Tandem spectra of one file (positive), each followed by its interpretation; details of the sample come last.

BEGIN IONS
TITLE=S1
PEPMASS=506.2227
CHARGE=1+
61.0292 5 C2H5O2+
69.0342 6 C4H5O+
85.0289 100 C4H5O2+
91.0394 9 C3H7O3+
97.0288 26 C5H5O2+
99.0446 5 C5H7O2+
109.0288 7 C6H5O2+
124.0517 4
127.0389 43 C6H7O3+
133.0649 6 C9H9O+
137.0593 10 C8H9O2+
144.0649 3
145.0493 93 C6H9O4+
163.0597 22 C6H11O5+
165.0908 94 C10H13O2+
END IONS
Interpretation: Level 3: related to the [M+NH4]+ ion of a known compound, C=CCc1ccc(OC2OC(COC3OC(CO)C(O)C(O)C3O)C(O)C(O)C2O)c(O)c1, with +CH2 (+14.0157 Da). Likely C22H32O12, observed as [M+NH4]+. Reads as one more CH2 (methylated form or homolog). The formula is firmer than the structure. RT 273 s.

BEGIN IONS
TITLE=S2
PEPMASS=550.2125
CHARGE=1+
85.0288 32 C4H5O2+
87.0445 100 C4H7O2+
91.0546 9 C7H7+
97.0287 9 C5H5O2+
105.0337 18 C7H5O+
123.0440 9 C7H7O2+
127.0389 13 C6H7O3+
145.0494 28 C6H9O4+
163.0599 7 C6H11O5+
209.0806 20 C11H13O4+
END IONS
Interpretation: Likely formula C23H32O14 ([M+NH4]+, ion C23H36NO14+). RT 277 s.

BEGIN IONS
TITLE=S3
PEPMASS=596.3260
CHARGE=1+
85.0288 12 C4H5O2+
95.0858 4
119.0855 20 C9H11+
121.1012 21 C9H13+
129.0545 5 C6H9O3+
145.1007 4
159.1166 9 C12H15+
161.1323 9 C12H17+
201.1634 63 C15H21+
219.1739 33 C15H23O+
237.1844 100 C15H25O2+
287.0544 77 C15H11O6+
288.0578 92
END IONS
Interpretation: Likely formula C27H46O13 ([M+NH4]+, ion C27H50NO13+). RT 275 s.

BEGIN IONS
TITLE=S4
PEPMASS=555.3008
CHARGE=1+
71.0499 6 C4H7O+
83.0864 4
85.0293 10 C4H5O2+
85.0656 5 C5H9O+
95.0862 4
107.0867 4
109.1017 12 C8H13+
121.1016 9 C9H13+
125.0969 3
125.1328 4
127.0386 3
127.1122 5 C8H15O+
145.0500 11 C6H9O4+
177.1639 43 C13H21+
195.1743 65 C13H23O+
213.1846 100 C13H25O2+
225.7619 4
231.1954 10 C13H27O3+
380.9359 4
390.0606 4
405.2514 3
END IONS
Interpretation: Likely formula C25H46O13 ([M+H]+, ion C25H47O13+). RT 267 s.

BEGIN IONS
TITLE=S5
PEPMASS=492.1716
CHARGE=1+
79.0547 3
85.0288 4
121.0649 4 C8H9O+
131.0493 4
149.0596 37 C9H9O2+
159.0439 21 C10H7O2+
167.0699 6 C9H11O3+
177.0544 30 C10H9O3+
181.0857 11 C10H13O3+
191.0700 100 C11H11O3+
195.0652 4 C10H11O4+
209.0806 81 C11H13O4+
295.0810 7 C14H15O7+
END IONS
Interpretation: Likely formula C20H26O13 ([M+NH4]+, ion C20H30NO13+). RT 268 s.

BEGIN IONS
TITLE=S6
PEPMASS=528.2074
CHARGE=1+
107.0492 3
151.0388 15 C8H7O3+
163.0752 100 C10H11O2+
164.0830 54 C10H12O2+•
207.0649 57 C11H11O4+
313.1065 13
331.1172 28 C18H19O6+
528.2139 6 C24H34NO12+ precursor
END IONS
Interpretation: Likely formula C24H30O12 ([M+NH4]+, ion C24H34NO12+). RT 270 s.

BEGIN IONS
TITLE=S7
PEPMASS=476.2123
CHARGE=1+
61.0291 4 C2H5O2+
69.0341 5 C4H5O+
85.0288 100 C4H5O2+
91.0393 8 C3H7O3+
97.0287 23 C5H5O2+
99.0442 4 C5H7O2+
107.0494 6
109.0286 7 C6H5O2+
127.0390 41 C6H7O3+
135.0803 46 C9H11O+
145.0494 84 C6H9O4+
163.0598 19 C6H11O5+
END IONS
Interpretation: C21H30O11, seen as [M+NH4]+. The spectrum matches 2-(hydroxymethyl)-6-[[3,4,5-trihydroxy-6-(4-prop-2-enylphenoxy)oxan-2-yl]methoxy]oxane-3,4,5-triol, C=CCc1ccc(OC2OC(COC3OC(CO)C(O)C(O)C3O)C(O)C(O)C2O)cc1 (MSI level 2). A positional isomer or stereoisomer could give the same spectrum. RT 275 s.

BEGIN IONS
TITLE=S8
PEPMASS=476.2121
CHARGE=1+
61.0290 4 C2H5O2+
69.0341 6 C4H5O+
85.0288 100 C4H5O2+
91.0394 8 C3H7O3+
97.0287 24 C5H5O2+
99.0443 4 C5H7O2+
107.0493 8
109.0287 6 C6H5O2+
127.0389 40 C6H7O3+
135.0803 44 C9H11O+
145.0493 94 C6H9O4+
163.0598 22 C6H11O5+
END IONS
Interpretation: C21H30O11, seen as [M+NH4]+. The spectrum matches 2-(hydroxymethyl)-6-[[3,4,5-trihydroxy-6-(4-prop-2-enylphenoxy)oxan-2-yl]methoxy]oxane-3,4,5-triol, C=CCc1ccc(OC2OC(COC3OC(CO)C(O)C(O)C3O)C(O)C(O)C2O)cc1 (MSI level 2). Regioisomers cannot be ruled out by MS2. RT 276 s.

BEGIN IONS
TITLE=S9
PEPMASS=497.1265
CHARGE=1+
127.0000 3 C3H4NaO4+
185.0416 4 C6H10NaO5+
203.0523 26 C6H12NaO6+
231.0621 10 C11H12NaO4+
259.0569 21 C12H12NaO5+
273.0719 2
291.0836 31 C13H16NaO6+
303.0465 2
317.0622 3 C14H14NaO7+
335.0714 2
393.1149 41 C17H22NaO9+
411.1236 6
453.1360 51 C19H26NaO11+ (loss of CO2)
497.1245 100 C20H26NaO13+ precursor
END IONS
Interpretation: Likely formula C20H26O13 ([M+Na]+, ion C20H26NaO13+). RT 269 s.

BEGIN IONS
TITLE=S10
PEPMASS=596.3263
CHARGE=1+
85.0288 5 C4H5O2+
95.0857 3
119.0856 20 C9H11+
121.1012 21 C9H13+
145.1011 3
159.1166 8 C12H15+
161.1323 9 C12H17+
201.1634 66 C15H21+
219.1740 33 C15H23O+
237.1844 100 C15H25O2+
287.0545 30 C15H11O6+
288.0578 34
END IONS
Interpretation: Likely formula C27H46O13 ([M+NH4]+, ion C27H50NO13+). RT 276 s.

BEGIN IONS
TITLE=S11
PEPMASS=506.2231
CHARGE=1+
61.0291 4 C2H5O2+
69.0340 6 C4H5O+
85.0288 98 C4H5O2+
91.0393 8 C3H7O3+
97.0287 22 C5H5O2+
99.0443 4 C5H7O2+
109.0285 6 C6H5O2+
127.0389 40 C6H7O3+
133.0649 8 C9H9O+
137.0596 7 C8H9O2+
144.0655 3
145.0493 82 C6H9O4+
163.0598 18 C6H11O5+
165.0908 100 C10H13O2+
END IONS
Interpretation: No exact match. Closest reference: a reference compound, C=CCc1ccc(OC2OC(COC3OC(CO)C(O)C(O)C3O)C(O)C(O)C2O)c(O)c1 ([M+NH4]+ 492.2076), shifted by +14.0157 (+CH2). Formula C22H32O12, [M+NH4]+. Probably one more CH2 (methylated form or homolog); the site is not known. Treat the relationship as a lead only. RT 274 s.

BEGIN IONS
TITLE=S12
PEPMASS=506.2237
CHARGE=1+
61.0291 4 C2H5O2+
69.0341 6 C4H5O+
85.0288 86 C4H5O2+
91.0393 7 C3H7O3+
97.0287 21 C5H5O2+
99.0443 3 C5H7O2+
109.0286 6 C6H5O2+
127.0389 36 C6H7O3+
133.0647 12 C9H9O+
137.0595 6 C8H9O2+
145.0493 71 C6H9O4+
163.0599 17 C6H11O5+
165.0908 100 C10H13O2+
END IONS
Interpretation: Level 3: related to the [M+NH4]+ ion of a known compound, C=CCc1ccc(OC2OC(COC3OC(CO)C(O)C(O)C3O)C(O)C(O)C2O)c(O)c1, with +CH2 (+14.0157 Da). Formula C22H32O12, [M+NH4]+. Reads as one more CH2 (methylated form or homolog). The scaffold is a hypothesis. RT 278 s.

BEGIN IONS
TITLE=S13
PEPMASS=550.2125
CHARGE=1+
61.0292 3
69.0341 9 C4H5O+
85.0289 52 C4H5O2+
91.0394 4
97.0287 14 C5H5O2+
99.0444 3
105.0337 100 C7H5O+
109.0285 3
123.0441 40 C7H7O2+
127.0389 25 C6H7O3+
144.0657 5
145.0494 43 C6H9O4+
163.0600 10 C6H11O5+
177.0544 8 C10H9O3+
178.0574 5
191.0700 53 C11H11O3+
209.0805 61 C11H13O4+
END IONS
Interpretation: Likely formula C23H32O14 ([M+NH4]+, ion C23H36NO14+). RT 273 s.

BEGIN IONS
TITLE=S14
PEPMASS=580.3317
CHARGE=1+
85.0288 10
95.0858 3 C7H11+
109.1014 3 C8H13+
119.0858 6 C9H11+
127.0385 5
145.0492 19 C6H9O4+
147.1165 29 C11H15+
161.1320 3 C12H17+
163.0599 11 C6H11O5+
165.1274 4
203.1791 100 C15H23+
221.1895 18 C15H25O+
325.1126 6 C12H21O10+
END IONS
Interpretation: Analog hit: Lyciumoside I | C=CC(C)(CCC=C(C)CCC=C(C)CCC=C(C)COC1OC(CO)C(O)C(O)C1O)OC1OC(CO)C(O)C(O)C1O | [M+NH4]+ | delta -68.0626 | -C5H8. So [M+NH4]+ of C27H46O12. The formula is firmer than the structure. RT 273 s.

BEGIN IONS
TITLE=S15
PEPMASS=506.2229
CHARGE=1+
61.0291 4 C2H5O2+
69.0340 5 C4H5O+
85.0288 89 C4H5O2+
91.0393 7 C3H7O3+
97.0287 20 C5H5O2+
109.0287 5 C6H5O2+
127.0390 37 C6H7O3+
133.0648 6 C9H9O+
137.0596 6 C8H9O2+
145.0494 75 C6H9O4+
163.0598 18 C6H11O5+
165.0908 100 C10H13O2+
END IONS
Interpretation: Level 3: related to the [M+NH4]+ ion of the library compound, C=CCc1ccc(OC2OC(COC3OC(CO)C(O)C(O)C3O)C(O)C(O)C2O)c(O)c1, with +CH2 (+14.0157 Da). So [M+NH4]+ of C22H32O12. Likely change: one more CH2 (methylated form or homolog). Treat the relationship as a lead only. RT 275 s.

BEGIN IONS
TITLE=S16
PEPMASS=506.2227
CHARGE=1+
61.0291 4 C2H5O2+
69.0341 6 C4H5O+
85.0288 100 C4H5O2+
91.0393 8 C3H7O3+
97.0287 25 C5H5O2+
99.0443 5 C5H7O2+
109.0285 8 C6H5O2+
127.0389 46 C6H7O3+
133.0647 5 C9H9O+
137.0596 11 C8H9O2+
145.0493 92 C6H9O4+
163.0598 20 C6H11O5+
165.0908 96 C10H13O2+
END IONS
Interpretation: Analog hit: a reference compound | C=CCc1ccc(OC2OC(COC3OC(CO)C(O)C(O)C3O)C(O)C(O)C2O)c(O)c1 | [M+NH4]+ | delta +14.0157 | +CH2. Ion C22H36NO12+, neutral C22H32O12. Most simply one more CH2 (methylated form or homolog), position undetermined. RT 272 s.

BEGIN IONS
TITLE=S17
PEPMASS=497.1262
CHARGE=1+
121.8974 3
130.8495 4
195.0657 4 C10H11O4+
203.0524 25 C6H12NaO6+
231.0627 5 C11H12NaO4+
259.0568 13 C12H12NaO5+
291.0829 22 C13H16NaO6+
393.1147 29 C17H22NaO9+
453.1364 51 C19H26NaO11+ (loss of CO2)
497.1251 100 C20H26NaO13+ precursor
END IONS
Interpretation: Likely formula C20H26O13 ([M+Na]+, ion C20H26NaO13+). RT 270 s.

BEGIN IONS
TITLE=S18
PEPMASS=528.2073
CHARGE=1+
77.0934 4
107.0496 4
130.1151 3
131.0492 4
151.0391 12 C8H7O3+
163.0752 100 C10H11O2+
164.0829 64 C10H12O2+•
207.0648 66 C11H11O4+
250.8815 3
313.1067 20
331.1176 27 C18H19O6+
332.0055 4
337.7302 8
END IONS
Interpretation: Likely formula C24H30O12 ([M+NH4]+, ion C24H34NO12+). RT 268 s.

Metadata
Source: Gardenia jasminoides
Acquired on: Orbitrap Fusion
Material: flower
Setting: botanical garden, adult live plants
Title: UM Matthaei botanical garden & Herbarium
Keywords: Plant peptides
